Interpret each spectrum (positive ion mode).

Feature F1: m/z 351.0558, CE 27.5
57.034 / 4,
67.055 / 4 "C5H7+",
68.998 / 11 "C3HO2+",
71.014 / 8 "C3H3O2+",
79.055 / 4 "C6H7+",
81.071 / 4,
85.029 / 100 "C4H5O2+",
93.071 / 4 "C7H9+",
95.013 / 19 "C5H3O2+",
97.029 / 4 "C5H5O2+",
105.071 / 3,
111.008 / 10 "C5H3O3+",
113.024 / 3,
129.018 / 34 "C5H5O4+",
137.060 / 8 "C8H9O2+",
139.003 / 15,
141.018 / 30 "C6H5O4+",
147.029 / 9 "C5H7O5+",
157.013 / 13 "C6H5O5+",
159.029 / 5 "C6H7O5+",
175.024 / 6 "C6H7O6+",
277.181 / 5
Result: Ion formula C12H15O12+; adduct and structure open.

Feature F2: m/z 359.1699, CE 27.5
69.034 / 4,
85.029 / 8 "C4H5O2+",
86.097 / 9,
91.055 / 4,
93.070 / 5 "C7H9+",
97.029 / 2,
99.044 / 2,
105.070 / 6 "C8H9+",
107.086 / 28 "C8H11+",
119.086 / 5 "C9H11+",
121.101 / 5 "C9H13+",
133.101 / 16 "C10H13+",
137.060 / 8 "C8H9O2+",
139.075 / 2,
149.096 / 4 "C10H13O+",
151.112 / 7 "C10H15O+",
161.096 / 5 "C11H13O+",
167.107 / 13 "C10H15O2+",
179.107 / 15 "C11H15O2+",
197.117 / 100 "C11H17O3+",
200.139 / 3,
359.170 / 12 "C17H27O8+ (precursor)"
Result: Likely formula C17H26O8 ([M+H]+, ion C17H27O8+).

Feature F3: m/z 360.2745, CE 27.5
55.055 / 30 "C4H7+",
67.055 / 62 "C5H7+",
69.071 / 35 "C5H9+",
71.050 / 100 "C4H7O+",
79.055 / 55 "C6H7+",
81.071 / 48 "C6H9+",
91.055 / 24 "C7H7+",
93.071 / 73 "C7H9+",
95.086 / 34 "C7H11+",
97.102 / 19 "C7H13+",
105.070 / 21 "C8H9+",
107.086 / 43 "C8H11+",
109.102 / 37 "C8H13+",
121.102 / 49 "C9H13+",
125.096 / 20 "C8H13O+",
133.102 / 20 "C10H13+",
153.128 / 34 "C10H17O+",
155.107 / 19 "C9H15O2+",
173.118 / 69 "C9H17O3+",
189.113 / 26 "C9H17O4+",
227.165 / 66 "C13H23O3+",
275.201 / 61 "C18H27O2+ (CH11NO3 lost)"
Result: Likely formula C19H34O5 ([M+NH4]+, ion C19H38NO5+). Class: Fatty Acyls.

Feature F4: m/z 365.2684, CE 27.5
55.055 / 4 "C4H7+",
57.071 / 3 "C4H9+",
67.055 / 5 "C5H7+",
69.071 / 4 "C5H9+",
79.055 / 2 "C6H7+",
81.071 / 5 "C6H9+",
91.055 / 3 "C7H7+",
93.070 / 4 "C7H9+",
95.086 / 4 "C7H11+",
105.070 / 3 "C8H9+",
107.086 / 4 "C8H11+",
109.065 / 3 "C7H9O+",
109.101 / 3 "C8H13+",
119.086 / 3 "C9H11+",
123.081 / 4 "C8H11O+",
135.117 / 2 "C10H15+",
151.076 / 4 "C9H11O2+",
165.091 / 12 "C10H13O2+",
305.248 / 11 "C20H33O2+ (C2H4O2 lost)",
319.262 / 5,
347.258 / 42 "C22H35O3+ (H2O lost)",
365.269 / 100 "C22H37O4+ (precursor)"
Result: Ion formula C22H37O4+; adduct and structure open.

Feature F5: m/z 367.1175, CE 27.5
65.039 / 5 "C5H5+",
103.055 / 7 "C8H7+",
117.034 / 2,
145.028 / 19 "C9H5O2+",
163.075 / 2,
173.023 / 2,
177.055 / 5 "C10H9O3+",
189.055 / 5 "C11H9O3+",
205.049 / 100 "C11H9O4+"
Result: Tentative composition C21H19O6+.

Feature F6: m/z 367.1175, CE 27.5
103.055 / 7 "C8H7+",
129.034 / 15 "C9H5O+",
131.049 / 3,
145.029 / 4 "C9H5O2+",
161.060 / 4 "C10H9O2+",
189.055 / 100 "C11H9O3+",
191.086 / 5 "C15H11+",
205.050 / 16 "C11H9O4+",
219.080 / 5 "C16H11O+",
247.076 / 4 "C17H11O2+",
307.096 / 5 "C19H15O4+ (C2H4O2 lost)",
335.091 / 4,
349.107 / 4
Result: Tentative composition C21H19O6+.

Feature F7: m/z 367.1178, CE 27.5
91.055 / 14 "C7H7+",
103.055 / 100 "C8H7+",
131.049 / 54 "C9H7O+",
159.044 / 55 "C10H7O2+",
163.076 / 43 "C10H11O2+",
179.086 / 17 "C14H11+",
189.054 / 27 "C11H9O3+",
189.070 / 17 "C15H9+",
190.078 / 24 "C15H10+•",
191.086 / 54 "C15H11+",
202.078 / 19 "C16H10+•",
205.049 / 15 "C11H9O4+",
219.081 / 55 "C16H11O+",
247.076 / 59 "C17H11O2+",
275.071 / 53 "C18H11O3+ (C3H8O3 lost)",
279.101 / 20,
289.085 / 20,
303.065 / 24 "C19H11O4+ (C2H8O2 lost)",
307.096 / 41 "C19H15O4+ (C2H4O2 lost)",
335.092 / 32 "C20H15O5+ (CH4O lost)",
349.106 / 16,
367.118 / 53 "C21H19O6+ (precursor)"
Result: Likely formula C21H18O6 ([M+H]+, ion C21H19O6+).
Possible structures for C21H18O6 [M+H]+ (probability): 0.21 COC(=O)C(=C1OCOC1=C(C(=O)OC)c1ccccc1)c1ccccc1; 0.19 COC(=O)C1=C(C(=O)OC)C2C=CC1C13C(=O)C4C5CC6C4C(=O)C21C6C53; 0.12 COC(=O)C1=C(C(=O)OC)C2C=CC1C13C(=O)C4C5C(=O)C21C1CC3C4C51; 0.48 none of these

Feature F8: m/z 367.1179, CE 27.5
67.055 / 43 "C5H7+",
79.055 / 26 "C6H7+",
81.071 / 41 "C6H9+",
189.070 / 28 "C15H9+",
190.078 / 39 "C15H10+•",
191.086 / 98 "C15H11+",
199.076 / 100 "C13H11O2+",
202.078 / 45 "C16H10+•",
219.081 / 70 "C16H11O+",
229.065 / 42 "C17H9O+",
247.076 / 80 "C17H11O2+",
257.060 / 42,
259.076 / 25 "C18H11O2+",
275.070 / 73 "C18H11O3+ (C3H8O3 lost)",
275.201 / 25,
285.055 / 58,
289.086 / 34 "C19H13O3+ (C2H6O3 lost)",
303.065 / 73 "C19H11O4+ (C2H8O2 lost)",
307.097 / 45 "C19H15O4+ (C2H4O2 lost)",
317.081 / 31 "C20H13O4+ (CH6O2 lost)",
335.091 / 59 "C20H15O5+ (CH4O lost)",
349.107 / 40 "C21H17O5+ (H2O lost)"
Result: Ion formula C21H19O6+; adduct and structure open.

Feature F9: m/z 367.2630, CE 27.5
67.055 / 41 "C5H7+",
79.055 / 33 "C6H7+",
81.071 / 50 "C6H9+",
91.055 / 56 "C7H7+",
93.070 / 79 "C7H9+",
95.050 / 37 "C6H7O+",
95.086 / 57 "C7H11+",
105.070 / 92 "C8H9+",
107.086 / 59 "C8H11+",
109.102 / 48 "C8H13+",
119.086 / 100 "C9H11+",
121.101 / 50 "C9H13+",
131.086 / 55 "C10H11+",
133.101 / 68 "C10H13+",
143.086 / 43 "C11H11+",
145.101 / 70 "C11H13+",
157.101 / 54 "C12H13+",
159.117 / 38 "C12H15+",
161.096 / 48 "C11H13O+",
171.117 / 30 "C13H15+",
173.133 / 25 "C13H17+",
209.132 / 24 "C16H17+"
Result: Ion formula C25H35O2+; adduct and structure open. Class: Prenol lipids.

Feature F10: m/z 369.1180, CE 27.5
69.034 / 15 "C4H5O+",
79.055 / 5 "C6H7+",
81.034 / 8 "C5H5O+",
85.029 / 14 "C4H5O2+",
91.055 / 47 "C7H7+",
97.029 / 5 "C5H5O2+",
103.054 / 4 "C8H7+",
119.049 / 58 "C8H7O+",
127.039 / 8 "C6H7O3+",
129.034 / 14 "C9H5O+",
133.065 / 6 "C9H9O+",
147.044 / 100 "C9H7O2+",
159.044 / 4 "C10H7O2+",
161.060 / 10 "C10H9O2+",
175.039 / 91 "C10H7O3+",
179.071 / 8 "C10H11O3+",
189.055 / 95 "C11H9O3+",
193.049 / 7 "C10H9O4+",
207.066 / 25 "C11H11O4+",
319.081 / 10,
337.092 / 9 "C16H17O8+ (CH4O lost)",
369.118 / 4 "C17H21O9+ (precursor)"
Result: Ion formula C17H21O9+; adduct and structure open.

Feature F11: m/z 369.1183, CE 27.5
69.034 / 53 "C4H5O+",
79.055 / 20 "C6H7+",
81.034 / 30 "C5H5O+",
85.029 / 56 "C4H5O2+",
91.055 / 61 "C7H7+",
97.029 / 35 "C5H5O2+",
109.029 / 18 "C6H5O2+",
119.050 / 59 "C8H7O+",
127.039 / 26 "C6H7O3+",
139.039 / 55 "C7H7O3+",
145.029 / 32 "C9H5O2+",
147.044 / 100 "C9H7O2+",
159.044 / 67 "C10H7O2+",
165.055 / 21 "C9H9O3+",
175.039 / 65 "C10H7O3+",
177.055 / 58 "C10H9O3+",
189.055 / 54 "C11H9O3+",
193.050 / 23 "C10H9O4+",
207.065 / 49 "C11H11O4+",
208.097 / 37,
319.129 / 24,
337.092 / 36 "C16H17O8+ (CH4O lost)"
Result: Best formula C17H20O9 as [M+H]+; not identified further.

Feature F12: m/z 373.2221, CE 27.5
67.055 / 9 "C5H7+",
69.071 / 5 "C5H9+",
81.071 / 8 "C6H9+",
85.029 / 6 "C4H5O2+",
91.055 / 4 "C7H7+",
93.071 / 4 "C7H9+",
95.086 / 10 "C7H11+",
107.086 / 7 "C8H11+",
109.102 / 31 "C8H13+",
119.086 / 13 "C9H11+",
122.037 / 8,
123.081 / 5 "C8H11O+",
133.101 / 8 "C10H13+",
135.117 / 31 "C10H15+",
137.060 / 100 "C8H9O2+",
137.096 / 5 "C9H13O+",
151.075 / 9 "C9H11O2+",
175.148 / 13 "C13H19+",
177.091 / 9 "C11H13O2+",
193.159 / 21 "C13H21O+",
211.169 / 24 "C13H23O2+",
305.117 / 8
Result: Likely formula C19H32O7 ([M+H]+, ion C19H33O7+).

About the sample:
Source given for the study: Gardenia jasminoides
MS platform: Q Exactive
Dataset: Reference metabolome of Gardenia jasminoides, several tissues, redundant spectra removed
